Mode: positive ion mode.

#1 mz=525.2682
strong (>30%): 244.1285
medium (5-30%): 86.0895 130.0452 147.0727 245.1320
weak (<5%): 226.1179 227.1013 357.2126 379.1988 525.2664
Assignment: Ion formula C23H37N6O8+; adduct and structure open. Confidence 0.93. Retention 2.4 min.
Assigned peaks: 227.1013 C10H15N2O4+ | 244.1285 C10H18N3O4+ | 525.2664 C23H37N6O8+ precursor

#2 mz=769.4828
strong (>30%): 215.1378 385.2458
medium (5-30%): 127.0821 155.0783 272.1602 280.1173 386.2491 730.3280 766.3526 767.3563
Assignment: Ion formula C36H65N8O10+; adduct and structure open. Confidence 0.99. Retention 2.3 min.
Assigned peaks: 215.1378 C10H19N2O3+

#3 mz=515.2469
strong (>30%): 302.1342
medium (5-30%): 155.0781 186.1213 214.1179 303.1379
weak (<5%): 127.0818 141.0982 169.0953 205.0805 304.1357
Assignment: C21H35N6O9+; most likely C21H34N6O9 as [M+H]+. No structure assigned. Confidence 0.99. Retention 0.7 min.
Chance of each structure for C21H34N6O9 [M+H]+: CC(C)C(NC(=O)C(N)CC(N)=O)C(=O)N1CCCC1C(=O)NCC(=O)NC(CCC(=O)O)C(=O)O (in silico) (21%) | not listed (79%)
Assigned peaks: 214.1179 C9H16N3O3+ | 302.1342 C12H20N3O6+

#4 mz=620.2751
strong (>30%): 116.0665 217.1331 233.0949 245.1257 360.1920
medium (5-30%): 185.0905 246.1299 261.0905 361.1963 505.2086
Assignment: C29H42N5O8S+; most likely C29H41N5O8S as [M+H]+. No structure assigned. Confidence 0.92. Retention 2.6 min.
Chance of each structure for C29H41N5O8S [M+H]+: CSCCC(NC(=O)C(N)CCC(=O)O)C(=O)N1CCCC1C(=O)NC(Cc1ccccc1)C(=O)N1CCCC1C(=O)O (in silico) (23%) | not listed (77%)
Assigned peaks: 185.0905 C8H13N2O3+ | 217.1331 C13H17N2O+

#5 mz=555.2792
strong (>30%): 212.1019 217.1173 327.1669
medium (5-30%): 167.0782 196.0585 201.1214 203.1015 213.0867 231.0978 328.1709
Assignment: C24H39N6O9+; most likely C24H38N6O9 as [M+H]+. No structure assigned. Likely class: Polypeptides. Confidence 0.94. Retention 2.3 min.
Chance of each structure for C24H38N6O9 [M+H]+: CCC(C)C(NC(=O)C(N)CC(=O)O)C(=O)N1CCCC1C(=O)NC(CC(N)=O)C(=O)N1CCCC1C(=O)O (in silico) (7%) | CC(C)CC(NC(=O)C(N)CC(=O)O)C(=O)N1CCCC1C(=O)NC(CC(N)=O)C(=O)N1CCCC1C(=O)O (in silico) (3%) | not listed (90%)
Assigned peaks: 203.1015 C8H15N2O4+ | 212.1019 C9H14N3O3+

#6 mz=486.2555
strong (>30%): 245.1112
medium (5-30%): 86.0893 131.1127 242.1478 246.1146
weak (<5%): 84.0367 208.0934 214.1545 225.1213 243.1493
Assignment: Ion formula C21H36N5O8+; adduct and structure open. Confidence 0.98. Retention 0.6 min.
Assigned peaks: 242.1478 C11H20N3O3+

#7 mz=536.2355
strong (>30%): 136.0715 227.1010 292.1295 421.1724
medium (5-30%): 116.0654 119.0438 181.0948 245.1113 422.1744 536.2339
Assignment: C24H34N5O9+; most likely C24H33N5O9 as [M+H]+. No structure assigned. Confidence 0.99. Retention 1.2 min.
Chance of each structure for C24H33N5O9 [M+H]+: NC(=O)CCC(NC(=O)C(N)Cc1ccc(O)cc1)C(=O)NC(CCC(=O)O)C(=O)N1CCCC1C(=O)O (in silico) (23%) | not listed (77%)
Assigned peaks: 119.0438 C3H7N2O3+ | 136.0715 C3H10N3O3+ | 227.1010 C10H15N2O4+ | 292.1295 C14H18N3O4+ | 421.1724 C19H25N4O7+ | 536.2339 C24H34N5O9+ precursor

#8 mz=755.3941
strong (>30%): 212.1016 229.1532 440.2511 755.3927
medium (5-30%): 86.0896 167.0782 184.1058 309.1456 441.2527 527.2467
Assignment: C33H55N8O12+; most likely C33H54N8O12 as [M+H]+. No structure assigned. Confidence 0.97. Retention 2.5 min.
Assigned peaks: 184.1058 C6H12N6O+• | 212.1016 C9H14N3O3+ | 229.1532 C11H21N2O3+ | 755.3927 C33H55N8O12+ precursor

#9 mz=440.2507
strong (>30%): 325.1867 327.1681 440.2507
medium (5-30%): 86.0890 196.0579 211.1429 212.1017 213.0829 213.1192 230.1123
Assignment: C20H34N5O6+; most likely C20H33N5O6 as [M+H]+. No structure assigned. Confidence 0.94. Retention 2.0 min.
Assigned peaks: 196.0579 C7H8N4O3+• | 211.1429 C11H19N2O2+ | 212.1017 C9H14N3O3+ | 213.0829 C4H13N4O6+ | 213.1192 C5H17N4O5+ | 230.1123 C9H16N3O4+ | 325.1867 C15H25N4O4+ | 327.1681 C19H23N2O3+ | 440.2507 C20H34N5O6+ precursor

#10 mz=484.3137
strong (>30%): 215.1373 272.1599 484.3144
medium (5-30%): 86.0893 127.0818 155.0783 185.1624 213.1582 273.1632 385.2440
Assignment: C23H42N5O6+; most likely C23H41N5O6 as [M+H]+. No structure assigned. Confidence 0.96. Retention 2.5 min.
Chance of each structure for C23H41N5O6 [M+H]+: CC(C)CC(NC(=O)C(N)C(C)C)C(=O)NCC(=O)N1CCCC1C(=O)NC(C(=O)O)C(C)C (47%) | CCC(C)C(NC(=O)C(N)C(C)C)C(=O)NCC(=O)N1CCCC1C(=O)NC(C(=O)O)C(C)C (in silico) (4%) | CCC(C)C(N)C(=O)NC(C(=O)NCC(=O)N1CCCC1C(=O)NC(C(=O)O)C(C)C)C(C)C (in silico) (4%) | not listed (45%)
Assigned peaks: 213.1582 C11H21N2O2+ | 215.1373 C10H19N2O3+ | 272.1599 C12H22N3O4+ | 385.2440 C18H33N4O5+ (loss of C5H9NO) | 484.3144 C23H42N5O6+ precursor

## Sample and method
Species named by the depositors: Homo sapiens
Mass spectrometer: maXis
Study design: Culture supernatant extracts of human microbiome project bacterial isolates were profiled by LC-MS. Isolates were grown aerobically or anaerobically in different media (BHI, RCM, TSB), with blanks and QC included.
Strain: Enterococcus faecalis TX0104
Method: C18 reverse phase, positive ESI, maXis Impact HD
Material: culture supernatant
Medium: tryptic soy broth
Extract: SPE, 100% methanol elution
Setting: aerobic
Dataset: HMP cultures full set
Repository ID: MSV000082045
